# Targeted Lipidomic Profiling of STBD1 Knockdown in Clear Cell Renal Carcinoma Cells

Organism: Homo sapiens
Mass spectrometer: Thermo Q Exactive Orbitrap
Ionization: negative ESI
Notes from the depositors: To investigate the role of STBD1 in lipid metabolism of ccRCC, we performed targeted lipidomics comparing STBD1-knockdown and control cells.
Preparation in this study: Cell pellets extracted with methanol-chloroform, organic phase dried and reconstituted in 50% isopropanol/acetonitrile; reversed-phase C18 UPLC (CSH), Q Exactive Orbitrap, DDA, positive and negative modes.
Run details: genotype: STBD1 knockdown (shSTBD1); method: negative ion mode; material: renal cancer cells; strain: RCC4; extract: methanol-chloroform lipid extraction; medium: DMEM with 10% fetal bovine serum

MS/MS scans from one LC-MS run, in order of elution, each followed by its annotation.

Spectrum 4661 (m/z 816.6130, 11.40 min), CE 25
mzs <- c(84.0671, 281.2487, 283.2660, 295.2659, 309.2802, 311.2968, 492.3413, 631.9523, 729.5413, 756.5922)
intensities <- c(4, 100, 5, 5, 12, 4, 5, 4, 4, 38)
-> Likely formula C44H86NO7P ([M+HCOO]-, ion C45H87NO9P-).
Annotated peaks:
- m/z 756.5922 C43H83NO7P- loss of C2H4O2
- m/z 309.2802 C20H37O2-
- m/z 281.2487 C18H33O2-

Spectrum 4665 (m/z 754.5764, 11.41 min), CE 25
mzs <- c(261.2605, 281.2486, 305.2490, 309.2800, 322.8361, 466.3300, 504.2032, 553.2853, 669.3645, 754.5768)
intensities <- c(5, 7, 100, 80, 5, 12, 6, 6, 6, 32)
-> Likely formula C43H82NO7P ([M-H]-, ion C43H81NO7P-). Likely class: Glycerophospholipids.
Annotated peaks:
- m/z 754.5768 C43H81NO7P- precursor
- m/z 466.3300 C23H49NO6P-
- m/z 309.2800 C20H37O2-
- m/z 305.2490 C20H33O2-
- m/z 281.2486 C18H33O2-

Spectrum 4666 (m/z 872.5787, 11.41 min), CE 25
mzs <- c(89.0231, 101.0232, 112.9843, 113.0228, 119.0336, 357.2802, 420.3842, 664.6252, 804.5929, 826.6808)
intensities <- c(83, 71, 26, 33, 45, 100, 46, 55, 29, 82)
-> [M-H+HCOONa]- of PE O-42:6, C47H84NO7P. This ion alone may not settle the call.
Annotated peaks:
- m/z 804.5929 C47H83NO7P- loss of CHNaO2
- m/z 664.6252 C42H82NO4-
- m/z 420.3842 C27H50NO2-
- m/z 357.2802 C24H37O2-
- m/z 113.0228 C3H6NaO3-

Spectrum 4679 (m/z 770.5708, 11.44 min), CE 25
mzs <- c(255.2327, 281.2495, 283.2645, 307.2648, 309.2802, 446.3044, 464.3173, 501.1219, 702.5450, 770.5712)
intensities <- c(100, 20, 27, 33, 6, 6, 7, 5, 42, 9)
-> Likely formula C43H82NO8P ([M-H]-, ion C43H81NO8P-).
Annotated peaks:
- m/z 770.5712 C43H81NO8P- precursor
- m/z 702.5450 C39H77NO7P- loss of C4H4O
- m/z 446.3044 C23H45NO5P-
- m/z 309.2802 C20H37O2-
- m/z 307.2648 C20H35O2-
- m/z 283.2645 C18H35O2-
- m/z 281.2495 C18H33O2-
- m/z 255.2327 C16H31O2-

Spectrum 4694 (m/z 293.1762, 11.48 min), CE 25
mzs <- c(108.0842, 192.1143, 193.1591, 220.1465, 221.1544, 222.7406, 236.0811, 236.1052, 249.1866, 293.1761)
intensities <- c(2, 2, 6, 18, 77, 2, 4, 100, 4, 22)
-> The ion is C17H25O4-.
Annotated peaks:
- m/z 293.1761 C17H25O4- precursor
- m/z 236.1052 C13H16O4-•
- m/z 221.1544 C14H21O2- loss of C3H4O2
- m/z 220.1465 C14H20O2-•
- m/z 193.1591 C13H21O-

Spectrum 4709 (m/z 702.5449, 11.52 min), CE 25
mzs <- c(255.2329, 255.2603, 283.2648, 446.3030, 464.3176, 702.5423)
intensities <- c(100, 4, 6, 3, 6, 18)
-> Likely formula C39H78NO7P ([M-H]-, ion C39H77NO7P-). Likely class: Glycerophospholipids.
Annotated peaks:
- m/z 702.5423 C39H77NO7P- precursor
- m/z 283.2648 C18H35O2-
- m/z 255.2329 C16H31O2-

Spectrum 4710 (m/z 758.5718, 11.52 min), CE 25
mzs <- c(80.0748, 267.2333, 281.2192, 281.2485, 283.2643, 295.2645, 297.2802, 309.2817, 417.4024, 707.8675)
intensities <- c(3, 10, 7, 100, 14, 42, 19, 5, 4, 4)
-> Likely formula C42H82NO8P ([M-H]-, ion C42H81NO8P-).
Annotated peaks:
- m/z 297.2802 C19H37O2-
- m/z 295.2645 C19H35O2-
- m/z 283.2643 C18H35O2-
- m/z 281.2485 C18H33O2-
- m/z 267.2333 C17H31O2-

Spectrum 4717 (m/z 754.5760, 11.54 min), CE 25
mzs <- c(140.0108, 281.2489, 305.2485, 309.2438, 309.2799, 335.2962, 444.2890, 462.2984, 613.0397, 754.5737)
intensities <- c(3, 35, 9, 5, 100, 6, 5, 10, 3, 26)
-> Likely formula C43H82NO7P ([M-H]-, ion C43H81NO7P-).
Annotated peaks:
- m/z 754.5737 C43H81NO7P- precursor
- m/z 462.2984 C23H45NO6P-
- m/z 444.2890 C23H43NO5P-
- m/z 335.2962 C22H39O2-
- m/z 309.2799 C20H37O2-
- m/z 309.2438 C19H33O3-
- m/z 305.2485 C20H33O2-
- m/z 281.2489 C18H33O2-

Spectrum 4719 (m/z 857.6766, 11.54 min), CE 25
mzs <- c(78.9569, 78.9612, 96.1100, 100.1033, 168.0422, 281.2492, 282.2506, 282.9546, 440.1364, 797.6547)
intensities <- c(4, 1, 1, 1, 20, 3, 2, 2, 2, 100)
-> Lipid: SM 42:2;O2 (C47H93N2O6P, [M+HCOO]-).
Annotated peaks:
- m/z 797.6547 C46H90N2O6P- loss of C2H4O2
- m/z 168.0422 C4H11NO4P-

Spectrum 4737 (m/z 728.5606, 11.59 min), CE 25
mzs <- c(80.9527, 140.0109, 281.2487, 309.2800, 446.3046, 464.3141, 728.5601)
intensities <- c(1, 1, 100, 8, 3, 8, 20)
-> The ion is C41H79NO7P-.
Annotated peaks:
- m/z 728.5601 C41H79NO7P- precursor
- m/z 464.3141 C23H47NO6P-
- m/z 309.2800 C20H37O2-
- m/z 281.2487 C18H33O2-

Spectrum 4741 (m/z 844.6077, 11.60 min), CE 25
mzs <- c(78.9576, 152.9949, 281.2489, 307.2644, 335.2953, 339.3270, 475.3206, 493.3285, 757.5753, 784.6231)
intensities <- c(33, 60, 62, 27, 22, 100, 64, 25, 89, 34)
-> Level 3: PS 18:1_22:0 | C46H88NO10P | [M-H]-.
Annotated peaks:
- m/z 757.5753 C43H82O8P- loss of C3H5NO2
- m/z 493.3285 C25H50O7P-
- m/z 475.3206 C25H48O6P-
- m/z 339.3270 C22H43O2-
- m/z 335.2953 C22H39O2-
- m/z 307.2644 C20H35O2-
- m/z 281.2489 C18H33O2-
- m/z 152.9949 C3H6O5P-

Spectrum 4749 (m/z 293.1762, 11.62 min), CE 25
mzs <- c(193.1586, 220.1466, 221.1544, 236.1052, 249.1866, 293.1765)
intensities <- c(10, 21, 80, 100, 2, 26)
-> The ion is C17H25O4-.
Annotated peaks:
- m/z 293.1765 C17H25O4- precursor
- m/z 236.1052 C13H16O4-•
- m/z 221.1544 C14H21O2- loss of C3H4O2
- m/z 220.1466 C14H20O2-•

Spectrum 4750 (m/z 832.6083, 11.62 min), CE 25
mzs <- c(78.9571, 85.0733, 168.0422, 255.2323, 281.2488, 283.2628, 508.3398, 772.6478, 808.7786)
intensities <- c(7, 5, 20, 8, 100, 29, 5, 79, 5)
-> [M+HCOO]- of PC 36:1, C44H86NO8P.
Annotated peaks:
- m/z 508.3398 C25H51NO7P-
- m/z 281.2488 C18H33O2-
- m/z 255.2323 C16H31O2-
- m/z 168.0422 C4H11NO4P-

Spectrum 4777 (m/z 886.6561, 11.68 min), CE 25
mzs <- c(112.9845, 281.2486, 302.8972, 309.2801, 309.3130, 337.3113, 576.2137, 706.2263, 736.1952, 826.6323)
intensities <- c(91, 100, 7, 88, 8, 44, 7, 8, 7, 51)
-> [M+HCOO]- of PC 40:2, C48H92NO8P (rule-based lipid annotation). Sum composition; the individual chains are not resolved.
Annotated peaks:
- m/z 826.6323 C47H89NO8P- loss of C2H4O2
- m/z 337.3113 C22H41O2-
- m/z 309.2801 C20H37O2-
- m/z 281.2486 C18H33O2-

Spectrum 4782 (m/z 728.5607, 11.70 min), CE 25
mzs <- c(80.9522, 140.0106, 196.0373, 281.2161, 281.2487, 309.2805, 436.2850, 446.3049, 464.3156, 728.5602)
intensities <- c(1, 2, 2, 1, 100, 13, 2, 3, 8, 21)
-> Likely formula C41H80NO7P ([M-H]-, ion C41H79NO7P-).
Annotated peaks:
- m/z 728.5602 C41H79NO7P- precursor
- m/z 464.3156 C23H47NO6P-
- m/z 309.2805 C20H37O2-
- m/z 281.2487 C18H33O2-

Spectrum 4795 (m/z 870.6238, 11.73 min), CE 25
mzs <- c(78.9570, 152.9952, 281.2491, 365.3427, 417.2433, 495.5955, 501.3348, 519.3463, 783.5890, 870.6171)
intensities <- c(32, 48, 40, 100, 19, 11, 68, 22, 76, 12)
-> Level 3: PS 18:1_24:1 | C48H90NO10P | [M-H]-.
Annotated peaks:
- m/z 870.6171 C48H89NO10P- precursor
- m/z 783.5890 C45H84O8P- loss of C3H5NO2
- m/z 519.3463 C27H52O7P-
- m/z 501.3348 C27H50O6P-
- m/z 417.2433 C28H33O3-
- m/z 365.3427 C24H45O2-
- m/z 281.2491 C18H33O2-
- m/z 152.9952 C3H6O5P-

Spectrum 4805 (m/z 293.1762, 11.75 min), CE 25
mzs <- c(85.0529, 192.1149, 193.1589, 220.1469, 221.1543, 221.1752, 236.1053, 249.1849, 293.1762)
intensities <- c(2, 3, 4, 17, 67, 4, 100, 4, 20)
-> The ion is C17H25O4-.
Annotated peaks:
- m/z 293.1762 C17H25O4- precursor
- m/z 236.1053 C13H16O4-•
- m/z 221.1543 C14H21O2- loss of C3H4O2
- m/z 220.1469 C14H20O2-•
- m/z 193.1589 C13H21O-

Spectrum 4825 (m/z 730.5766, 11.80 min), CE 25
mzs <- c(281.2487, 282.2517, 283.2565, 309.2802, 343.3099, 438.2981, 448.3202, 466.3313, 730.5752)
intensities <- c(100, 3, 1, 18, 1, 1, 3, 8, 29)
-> The ion is C41H81NO7P-. Likely class: Glycerophospholipids.
Annotated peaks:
- m/z 730.5752 C41H81NO7P- precursor
- m/z 466.3313 C23H49NO6P-
- m/z 309.2802 C20H37O2-
- m/z 281.2487 C18H33O2-

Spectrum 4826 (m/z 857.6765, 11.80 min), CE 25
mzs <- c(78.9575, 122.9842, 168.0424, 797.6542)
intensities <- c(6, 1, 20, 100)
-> [M+HCOO]- of SM 42:2;O2, C47H93N2O6P.
Annotated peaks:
- m/z 797.6542 C46H90N2O6P- loss of C2H4O2
- m/z 168.0424 C4H11NO4P-

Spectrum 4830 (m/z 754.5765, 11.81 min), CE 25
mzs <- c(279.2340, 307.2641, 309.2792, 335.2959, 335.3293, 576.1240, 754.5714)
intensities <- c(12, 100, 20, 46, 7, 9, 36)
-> Likely formula C43H82NO7P ([M-H]-, ion C43H81NO7P-).
Annotated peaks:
- m/z 754.5714 C43H81NO7P- precursor
- m/z 335.2959 C22H39O2-
- m/z 309.2792 C20H37O2-
- m/z 307.2641 C20H35O2-

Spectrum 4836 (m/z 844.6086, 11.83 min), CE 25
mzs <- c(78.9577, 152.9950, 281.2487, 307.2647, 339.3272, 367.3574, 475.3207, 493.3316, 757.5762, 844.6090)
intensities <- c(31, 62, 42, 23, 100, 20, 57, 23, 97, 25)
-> PS 18:1_22:0, C46H88NO10P, [M-H]-; phosphatidylserine by its class-specific fragments.
Annotated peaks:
- m/z 844.6090 C46H87NO10P- precursor
- m/z 757.5762 C43H82O8P- loss of C3H5NO2
- m/z 493.3316 C28H48NO4P-•
- m/z 475.3207 C25H48O6P-
- m/z 367.3574 C24H47O2-
- m/z 339.3272 C22H43O2-
- m/z 307.2647 C20H35O2-
- m/z 281.2487 C18H33O2-
- m/z 152.9950 C3H6O5P-

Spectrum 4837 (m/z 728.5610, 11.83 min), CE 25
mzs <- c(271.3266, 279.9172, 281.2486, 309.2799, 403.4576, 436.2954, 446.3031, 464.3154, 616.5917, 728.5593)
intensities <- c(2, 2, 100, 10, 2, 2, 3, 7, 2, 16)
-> Likely formula C41H80NO7P ([M-H]-, ion C41H79NO7P-).
Annotated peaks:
- m/z 728.5593 C41H79NO7P- precursor
- m/z 464.3154 C23H47NO6P-
- m/z 309.2799 C20H37O2-
- m/z 281.2486 C18H33O2-

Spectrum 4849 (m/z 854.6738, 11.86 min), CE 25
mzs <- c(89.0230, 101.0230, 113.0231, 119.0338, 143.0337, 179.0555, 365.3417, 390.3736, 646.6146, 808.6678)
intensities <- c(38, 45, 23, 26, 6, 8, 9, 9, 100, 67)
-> The ion is C49H92NO10-.
Annotated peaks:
- m/z 808.6678 C48H90NO8- loss of CH2O2
- m/z 646.6146 C42H80NO3-
- m/z 390.3736 C26H48NO-
- m/z 365.3417 C24H45O2-
- m/z 179.0555 C6H11O6-

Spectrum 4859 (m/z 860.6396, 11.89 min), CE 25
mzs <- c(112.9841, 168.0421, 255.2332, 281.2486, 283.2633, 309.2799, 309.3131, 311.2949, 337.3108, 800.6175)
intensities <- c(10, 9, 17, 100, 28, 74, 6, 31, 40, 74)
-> Level 3: PC 38:1 | C46H90NO8P | [M+HCOO]-.
Annotated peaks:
- m/z 800.6175 C45H87NO8P- loss of C2H4O2
- m/z 337.3108 C22H41O2-
- m/z 311.2949 C20H39O2-
- m/z 309.2799 C20H37O2-
- m/z 283.2633 C18H35O2-
- m/z 281.2486 C18H33O2-
- m/z 255.2332 C16H31O2-
- m/z 168.0421 C4H11NO4P-

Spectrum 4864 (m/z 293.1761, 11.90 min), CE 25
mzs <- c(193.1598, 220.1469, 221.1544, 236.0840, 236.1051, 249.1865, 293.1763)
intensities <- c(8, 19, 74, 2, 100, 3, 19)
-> The ion is C17H25O4-.
Annotated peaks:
- m/z 293.1763 C17H25O4- precursor
- m/z 236.1051 C13H16O4-•
- m/z 221.1544 C14H21O2- loss of C3H4O2
- m/z 220.1469 C14H20O2-•
- m/z 193.1598 C13H21O-

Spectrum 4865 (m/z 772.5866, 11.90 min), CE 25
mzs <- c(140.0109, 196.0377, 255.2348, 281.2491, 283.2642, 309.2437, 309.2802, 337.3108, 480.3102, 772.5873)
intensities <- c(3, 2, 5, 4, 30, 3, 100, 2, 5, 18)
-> Head-group and chain ions give phosphatidylethanolamine: PE 18:0_20:1, C43H84NO8P, [M-H]-.
Annotated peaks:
- m/z 772.5873 C43H83NO8P- precursor
- m/z 480.3102 C23H47NO7P-
- m/z 309.2802 C20H37O2-
- m/z 283.2642 C18H35O2-

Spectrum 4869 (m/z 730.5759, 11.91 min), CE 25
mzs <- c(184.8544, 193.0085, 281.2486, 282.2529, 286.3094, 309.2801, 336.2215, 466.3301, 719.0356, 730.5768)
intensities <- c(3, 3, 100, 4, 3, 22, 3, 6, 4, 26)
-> Likely formula C41H82NO7P ([M-H]-, ion C41H81NO7P-).
Annotated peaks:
- m/z 730.5768 C41H81NO7P- precursor
- m/z 466.3301 C23H49NO6P-
- m/z 309.2801 C20H37O2-
- m/z 281.2486 C18H33O2-

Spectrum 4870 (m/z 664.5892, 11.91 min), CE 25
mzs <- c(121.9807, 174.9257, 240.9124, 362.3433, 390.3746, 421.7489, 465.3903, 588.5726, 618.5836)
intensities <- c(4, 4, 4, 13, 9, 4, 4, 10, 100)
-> The ion is C41H78NO5-.
Annotated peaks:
- m/z 618.5836 C40H76NO3- loss of CH2O2
- m/z 588.5726 C39H74NO2- loss of C2H4O3
- m/z 390.3746 C26H48NO-
- m/z 362.3433 C24H44NO-

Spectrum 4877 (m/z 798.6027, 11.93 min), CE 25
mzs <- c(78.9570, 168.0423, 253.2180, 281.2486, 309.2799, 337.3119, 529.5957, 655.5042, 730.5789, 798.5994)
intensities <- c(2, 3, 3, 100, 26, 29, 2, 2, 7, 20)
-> phosphatidylethanolamine; PE 40:2; C45H86NO8P; [M-H]-.
Annotated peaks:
- m/z 798.5994 C45H85NO8P- precursor
- m/z 337.3119 C22H41O2-
- m/z 309.2799 C20H37O2-
- m/z 281.2486 C18H33O2-

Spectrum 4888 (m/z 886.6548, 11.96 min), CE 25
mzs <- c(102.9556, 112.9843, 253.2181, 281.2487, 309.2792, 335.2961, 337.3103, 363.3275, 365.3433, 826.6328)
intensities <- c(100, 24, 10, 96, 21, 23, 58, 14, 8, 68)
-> [M+HCOO]- of PC 40:2, C48H92NO8P (rule-based lipid annotation).
Annotated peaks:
- m/z 826.6328 C47H89NO8P- loss of C2H4O2
- m/z 365.3433 C24H45O2-
- m/z 363.3275 C24H43O2-
- m/z 337.3103 C22H41O2-
- m/z 335.2961 C22H39O2-
- m/z 309.2792 C20H37O2-
- m/z 281.2487 C18H33O2-
- m/z 253.2181 C16H29O2-
